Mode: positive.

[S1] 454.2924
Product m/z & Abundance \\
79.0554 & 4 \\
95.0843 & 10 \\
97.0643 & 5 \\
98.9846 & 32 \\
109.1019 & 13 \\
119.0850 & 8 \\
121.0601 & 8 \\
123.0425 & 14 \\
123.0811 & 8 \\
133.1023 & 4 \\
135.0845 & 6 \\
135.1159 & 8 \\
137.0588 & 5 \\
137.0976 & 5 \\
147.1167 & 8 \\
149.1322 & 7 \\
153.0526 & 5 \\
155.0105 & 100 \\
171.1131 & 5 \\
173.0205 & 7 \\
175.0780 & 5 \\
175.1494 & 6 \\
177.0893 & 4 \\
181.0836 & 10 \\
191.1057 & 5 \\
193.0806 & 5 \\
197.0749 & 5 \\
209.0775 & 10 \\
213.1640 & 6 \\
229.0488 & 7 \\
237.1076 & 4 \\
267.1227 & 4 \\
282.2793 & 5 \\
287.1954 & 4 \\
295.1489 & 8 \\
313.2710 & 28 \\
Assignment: Composition C21H45NO7P+; not identified further. Class: Glycerophospholipids. RT 388 s.
Peak formulas, by exact mass: 95.0843 = C7H11+ | 97.0643 = C6H9O+ | 98.9846 = H4O4P+ | 109.1019 = C8H13+ | 119.0850 = C9H11+ | 123.0811 = C8H11O+ | 135.1159 = C10H15+ | 137.0588 = C8H9O2+ | 147.1167 = C11H15+ | 149.1322 = C11H17+ | 155.0105 = C3H8O5P+ | 173.0205 = C3H10O6P+ | 177.0893 = C11H13O2+ | 191.1057 = C12H15O2+ | 213.1640 = C16H21+ | 282.2793 = C18H36NO+ (C3H9O6P lost) | 313.2710 = C19H37O3+ (C2H8NO4P lost)

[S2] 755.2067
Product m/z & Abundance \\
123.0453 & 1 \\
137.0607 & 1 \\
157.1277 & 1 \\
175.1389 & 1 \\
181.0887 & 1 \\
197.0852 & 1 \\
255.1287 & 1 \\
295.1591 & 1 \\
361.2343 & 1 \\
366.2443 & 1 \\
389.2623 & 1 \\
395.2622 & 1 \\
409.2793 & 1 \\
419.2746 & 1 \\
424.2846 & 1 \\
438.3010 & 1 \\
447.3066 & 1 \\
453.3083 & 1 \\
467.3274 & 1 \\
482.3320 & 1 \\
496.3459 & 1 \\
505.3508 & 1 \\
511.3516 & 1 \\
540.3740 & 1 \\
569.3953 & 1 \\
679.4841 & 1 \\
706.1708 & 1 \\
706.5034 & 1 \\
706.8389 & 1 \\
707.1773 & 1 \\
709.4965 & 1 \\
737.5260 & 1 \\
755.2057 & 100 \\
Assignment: Unassigned. RT 665 s.

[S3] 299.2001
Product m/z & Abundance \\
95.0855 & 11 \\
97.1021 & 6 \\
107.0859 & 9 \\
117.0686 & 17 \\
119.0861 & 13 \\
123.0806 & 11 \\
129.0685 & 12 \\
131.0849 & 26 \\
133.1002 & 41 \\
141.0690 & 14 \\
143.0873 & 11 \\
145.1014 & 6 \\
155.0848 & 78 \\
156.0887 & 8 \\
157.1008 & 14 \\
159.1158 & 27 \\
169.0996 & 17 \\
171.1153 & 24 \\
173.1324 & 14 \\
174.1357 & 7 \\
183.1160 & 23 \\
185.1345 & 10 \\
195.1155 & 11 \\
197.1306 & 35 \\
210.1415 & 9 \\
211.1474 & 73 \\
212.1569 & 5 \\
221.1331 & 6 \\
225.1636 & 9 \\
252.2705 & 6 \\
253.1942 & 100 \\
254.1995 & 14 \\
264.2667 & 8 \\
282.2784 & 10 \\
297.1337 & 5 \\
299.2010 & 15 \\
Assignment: Ion formula probably C20H27O2+. RT 370 s.
Peak formulas, by exact mass: 95.0855 = C7H11+ | 97.1021 = C7H13+ | 107.0859 = C8H11+ (C12H16O2 lost) | 117.0686 = C9H9+ (C11H18O2 lost) | 119.0861 = C9H11+ (C11H16O2 lost) | 123.0806 = C8H11O+ (C12H16O lost) | 129.0685 = C10H9+ (C10H18O2 lost) | 131.0849 = C10H11+ (C10H16O2 lost) | 133.1002 = C10H13+ (C10H14O2 lost) | 141.0690 = C11H9+ (C9H18O2 lost) | 145.1014 = C11H13+ (C9H14O2 lost) | 155.0848 = C12H11+ (C8H16O2 lost) | 157.1008 = C12H13+ (C8H14O2 lost) | 159.1158 = C12H15+ (C8H12O2 lost) | 169.0996 = C13H13+ (C7H14O2 lost) | 171.1153 = C13H15+ (C7H12O2 lost) | 173.1324 = C13H17+ (C7H10O2 lost) | 183.1160 = C14H15+ (C6H12O2 lost) | 195.1155 = C15H15+ (C5H12O2 lost) | 197.1306 = C15H17+ (C5H10O2 lost) | 211.1474 = C16H19+ (C4H8O2 lost) | 221.1331 = C17H17+ (C3H10O2 lost) | 225.1636 = C17H21+ (C3H6O2 lost) | 253.1942 = C19H25+ (CH2O2 lost) | 299.2010 = precursor

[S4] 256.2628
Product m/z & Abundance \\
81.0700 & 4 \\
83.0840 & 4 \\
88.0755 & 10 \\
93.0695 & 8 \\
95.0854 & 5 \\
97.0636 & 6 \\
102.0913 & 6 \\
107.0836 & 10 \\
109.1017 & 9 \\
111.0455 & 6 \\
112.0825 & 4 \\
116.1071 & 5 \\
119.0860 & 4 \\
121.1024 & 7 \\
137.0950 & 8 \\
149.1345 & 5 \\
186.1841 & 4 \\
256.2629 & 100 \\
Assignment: Likely formula C16H33NO ([M+H]+, ion C16H34NO+). RT 469 s.
Peak formulas, by exact mass: 81.0700 = C6H9+ (C10H25NO lost) | 88.0755 = C4H10NO+ (C12H24 lost) | 93.0695 = C7H9+ (C9H25NO lost) | 95.0854 = C7H11+ (C9H23NO lost) | 97.0636 = C6H9O+ (C10H25N lost) | 102.0913 = C5H12NO+ (C11H22 lost) | 109.1017 = C8H13+ (C8H21NO lost) | 116.1071 = C6H14NO+ (C10H20 lost) | 186.1841 = C11H24NO+ (C5H10 lost) | 256.2629 = precursor
Ranked candidates for C16H33NO [M+H]+: Palmitamide, CCCCCCCCCCCCCCCC(N)=O, p=24% | other, p=76%

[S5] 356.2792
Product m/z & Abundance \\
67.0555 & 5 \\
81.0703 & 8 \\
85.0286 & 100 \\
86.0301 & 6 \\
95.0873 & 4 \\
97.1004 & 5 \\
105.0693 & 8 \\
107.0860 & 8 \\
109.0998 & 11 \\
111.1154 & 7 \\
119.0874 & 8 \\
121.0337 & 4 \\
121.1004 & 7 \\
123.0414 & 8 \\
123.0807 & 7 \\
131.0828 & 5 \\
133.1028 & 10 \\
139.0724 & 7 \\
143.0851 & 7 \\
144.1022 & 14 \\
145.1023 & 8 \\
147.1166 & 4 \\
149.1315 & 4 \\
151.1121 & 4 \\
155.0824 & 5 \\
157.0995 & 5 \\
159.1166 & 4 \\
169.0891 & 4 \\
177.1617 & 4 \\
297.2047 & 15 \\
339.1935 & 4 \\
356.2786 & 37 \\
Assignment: Lipid: CAR 13:1 (C20H37NO4, [M+H]+). RT 336 s.
Peak formulas, by exact mass: 81.0703 = C6H9+ | 85.0286 = C4H5O2+ | 97.1004 = C7H13+ | 105.0693 = C8H9+ | 107.0860 = C8H11+ | 109.0998 = C8H13+ | 111.1154 = C8H15+ | 121.1004 = C9H13+ | 123.0807 = C8H11O+ | 143.0851 = C11H11+ | 144.1022 = C7H14NO2+ | 147.1166 = C11H15+ | 149.1315 = C11H17+ | 151.1121 = C10H15O+ | 159.1166 = C12H15+ (C8H23NO4 lost) | 297.2047 = C17H29O4+ (C3H9N lost) | 356.2786 = precursor

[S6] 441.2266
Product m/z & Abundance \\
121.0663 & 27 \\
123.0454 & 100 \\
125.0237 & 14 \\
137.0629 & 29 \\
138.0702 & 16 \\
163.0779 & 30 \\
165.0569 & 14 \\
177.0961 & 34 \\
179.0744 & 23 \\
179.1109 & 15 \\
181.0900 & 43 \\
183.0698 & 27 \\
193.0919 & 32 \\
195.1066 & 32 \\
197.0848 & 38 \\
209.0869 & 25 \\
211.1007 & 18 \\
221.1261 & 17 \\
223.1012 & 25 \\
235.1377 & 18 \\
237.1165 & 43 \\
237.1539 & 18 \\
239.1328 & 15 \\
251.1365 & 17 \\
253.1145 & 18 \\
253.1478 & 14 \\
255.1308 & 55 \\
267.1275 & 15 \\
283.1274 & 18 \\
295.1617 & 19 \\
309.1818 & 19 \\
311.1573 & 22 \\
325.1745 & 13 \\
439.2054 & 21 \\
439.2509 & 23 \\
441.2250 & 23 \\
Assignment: Ion C20H31F2N6OS+; neutral C20H30F2N6OS, RDBE 8; structure open. RT 685 s.
Peak formulas, by exact mass: 125.0237 = C4H7F2S+ | 163.0779 = C5H9F2N4+ | 179.0744 = C5H9F2N4O+ | 179.1109 = C6H13F2N4+ | 181.0900 = C5H11F2N4O+ | 193.0919 = C6H14FN4S+ | 195.1066 = C6H16FN4S+ | 221.1261 = C10H15N5O+• | 237.1539 = C9H22FN4S+ | 325.1745 = C17H26FN2OS+ (C3H5FN4 lost) | 441.2250 = precursor

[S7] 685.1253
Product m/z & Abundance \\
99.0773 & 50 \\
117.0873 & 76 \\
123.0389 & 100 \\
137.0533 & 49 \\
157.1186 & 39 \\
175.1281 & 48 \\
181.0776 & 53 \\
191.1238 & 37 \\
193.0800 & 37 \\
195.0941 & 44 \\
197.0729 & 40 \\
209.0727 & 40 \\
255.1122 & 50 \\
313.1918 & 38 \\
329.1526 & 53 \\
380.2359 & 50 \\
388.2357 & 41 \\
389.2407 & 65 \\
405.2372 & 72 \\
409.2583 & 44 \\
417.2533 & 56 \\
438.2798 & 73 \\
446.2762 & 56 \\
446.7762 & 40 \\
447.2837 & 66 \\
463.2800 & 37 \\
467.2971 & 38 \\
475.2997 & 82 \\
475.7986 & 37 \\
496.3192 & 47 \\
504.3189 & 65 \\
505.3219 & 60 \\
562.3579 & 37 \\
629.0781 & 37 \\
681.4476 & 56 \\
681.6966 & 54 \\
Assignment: Unknown. RT 613 s.

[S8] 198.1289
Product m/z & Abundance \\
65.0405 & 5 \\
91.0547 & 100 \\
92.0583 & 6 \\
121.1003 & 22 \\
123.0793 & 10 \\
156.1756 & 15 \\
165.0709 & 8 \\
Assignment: Composition C14H16N+; not identified further. Class: Benzene and substituted derivatives. RT 730 s.
Peak formulas, by exact mass: 91.0547 = C7H7+ (C7H9N lost) | 121.1003 = C9H13+ (C5H3N lost)

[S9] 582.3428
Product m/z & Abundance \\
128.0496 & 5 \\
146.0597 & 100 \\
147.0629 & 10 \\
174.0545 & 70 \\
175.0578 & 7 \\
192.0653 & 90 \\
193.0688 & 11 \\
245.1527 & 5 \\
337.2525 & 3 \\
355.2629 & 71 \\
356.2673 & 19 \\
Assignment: Best formula C31H51NO7S as [M+H]+; not identified further. RT 370 s.
Peak formulas, by exact mass: 128.0496 = C9H6N+ | 146.0597 = C9H8NO+ | 174.0545 = C10H8NO2+ | 192.0653 = C10H10NO3+ | 245.1527 = C16H21O2+ | 355.2629 = C24H35O2+

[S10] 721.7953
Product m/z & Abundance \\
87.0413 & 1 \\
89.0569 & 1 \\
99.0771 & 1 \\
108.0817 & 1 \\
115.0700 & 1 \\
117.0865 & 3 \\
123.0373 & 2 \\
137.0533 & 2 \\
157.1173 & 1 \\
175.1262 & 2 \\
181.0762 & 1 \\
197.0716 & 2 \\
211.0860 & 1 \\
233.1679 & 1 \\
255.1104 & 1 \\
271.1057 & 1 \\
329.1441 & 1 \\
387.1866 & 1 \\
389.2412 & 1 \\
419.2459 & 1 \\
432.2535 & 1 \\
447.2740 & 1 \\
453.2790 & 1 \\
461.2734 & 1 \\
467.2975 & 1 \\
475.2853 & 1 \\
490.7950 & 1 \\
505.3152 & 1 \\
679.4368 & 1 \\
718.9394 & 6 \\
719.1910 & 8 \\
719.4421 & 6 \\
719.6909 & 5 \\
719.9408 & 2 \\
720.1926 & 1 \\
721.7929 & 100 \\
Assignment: No confident match or formula. RT 606 s.

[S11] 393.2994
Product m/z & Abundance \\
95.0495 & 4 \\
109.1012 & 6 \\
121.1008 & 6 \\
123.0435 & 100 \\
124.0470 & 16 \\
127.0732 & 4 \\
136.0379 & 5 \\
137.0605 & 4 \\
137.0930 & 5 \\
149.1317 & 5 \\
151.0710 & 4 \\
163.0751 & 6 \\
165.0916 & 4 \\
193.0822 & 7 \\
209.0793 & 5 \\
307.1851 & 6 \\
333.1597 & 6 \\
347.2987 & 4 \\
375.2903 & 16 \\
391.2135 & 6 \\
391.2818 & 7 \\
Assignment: Likely formula C24H40O4 ([M+H]+, ion C24H41O4+). RT 443 s.
Peak formulas, by exact mass: 109.1012 = C8H13+ | 121.1008 = C9H13+ | 137.0605 = C8H9O2+ | 149.1317 = C11H17+ | 163.0751 = C10H11O2+ | 165.0916 = C10H13O2+ | 209.0793 = C11H13O4+ (C13H28 lost) | 375.2903 = C24H39O3+ (H2O lost)

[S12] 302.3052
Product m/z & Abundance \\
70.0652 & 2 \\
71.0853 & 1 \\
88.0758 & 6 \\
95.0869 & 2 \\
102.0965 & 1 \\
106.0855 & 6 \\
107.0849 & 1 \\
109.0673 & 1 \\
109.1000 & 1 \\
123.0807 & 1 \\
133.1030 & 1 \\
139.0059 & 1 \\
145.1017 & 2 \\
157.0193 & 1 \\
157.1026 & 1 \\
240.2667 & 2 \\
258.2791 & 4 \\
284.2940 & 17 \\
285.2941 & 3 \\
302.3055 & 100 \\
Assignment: Composition C18H40NO2+; not identified further. RT 356 s.
Peak formulas, by exact mass: 71.0853 = C5H11+ | 107.0849 = C8H11+ (C10H29NO2 lost) | 109.1000 = C8H13+ (C10H27NO2 lost) | 240.2667 = C16H34N+ (C2H6O2 lost) | 258.2791 = C16H36NO+ (C2H4O lost) | 284.2940 = C18H38NO+ (H2O lost) | 302.3055 = precursor

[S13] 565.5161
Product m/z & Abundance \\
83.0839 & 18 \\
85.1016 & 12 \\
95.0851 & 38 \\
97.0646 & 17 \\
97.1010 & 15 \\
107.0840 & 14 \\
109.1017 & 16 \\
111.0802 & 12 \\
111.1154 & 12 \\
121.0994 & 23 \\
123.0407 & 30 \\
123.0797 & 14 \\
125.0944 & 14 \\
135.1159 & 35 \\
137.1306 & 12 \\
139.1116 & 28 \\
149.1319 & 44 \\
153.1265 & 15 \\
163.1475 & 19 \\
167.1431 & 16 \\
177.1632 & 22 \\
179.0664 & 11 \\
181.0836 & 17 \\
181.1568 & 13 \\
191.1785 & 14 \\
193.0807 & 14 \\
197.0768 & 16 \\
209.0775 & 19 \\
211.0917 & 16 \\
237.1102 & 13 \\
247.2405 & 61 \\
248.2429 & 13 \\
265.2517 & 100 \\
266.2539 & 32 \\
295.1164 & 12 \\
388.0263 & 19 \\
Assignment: Composition C36H69O4+; not identified further. RT 507 s.
Peak formulas, by exact mass: 85.1016 = C6H13+ | 95.0851 = C7H11+ | 97.0646 = C6H9O+ | 97.1010 = C7H13+ | 109.1017 = C8H13+ | 111.0802 = C7H11O+ | 111.1154 = C8H15+ | 123.0797 = C8H11O+ | 135.1159 = C10H15+ | 139.1116 = C9H15O+ | 149.1319 = C11H17+ | 153.1265 = C10H17O+ | 163.1475 = C12H19+ | 167.1431 = C11H19O+ | 177.1632 = C13H21+ | 191.1785 = C14H23+ | 247.2405 = C18H31+ | 265.2517 = C18H33O+

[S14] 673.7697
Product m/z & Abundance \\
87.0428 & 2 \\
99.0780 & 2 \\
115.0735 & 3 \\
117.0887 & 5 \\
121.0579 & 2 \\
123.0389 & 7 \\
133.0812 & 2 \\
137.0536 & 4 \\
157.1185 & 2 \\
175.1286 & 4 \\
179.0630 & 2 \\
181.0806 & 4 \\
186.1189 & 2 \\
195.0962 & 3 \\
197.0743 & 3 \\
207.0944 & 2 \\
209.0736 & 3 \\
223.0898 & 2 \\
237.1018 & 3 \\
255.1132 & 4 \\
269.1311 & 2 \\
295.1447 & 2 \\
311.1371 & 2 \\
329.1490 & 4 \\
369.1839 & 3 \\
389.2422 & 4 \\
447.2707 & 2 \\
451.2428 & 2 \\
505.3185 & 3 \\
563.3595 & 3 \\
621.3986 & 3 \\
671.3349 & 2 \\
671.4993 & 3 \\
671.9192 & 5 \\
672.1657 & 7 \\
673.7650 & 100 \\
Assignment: No confident match or formula. RT 563 s.

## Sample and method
Species: Mus musculus
MS platform: maXis
Preparation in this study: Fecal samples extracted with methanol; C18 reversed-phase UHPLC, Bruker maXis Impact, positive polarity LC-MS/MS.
This injection: material: feces; extract: methanol; method: C18 RP-UHPLC, positive mode, maXis Impact
Project: SEED Mouse Fecal
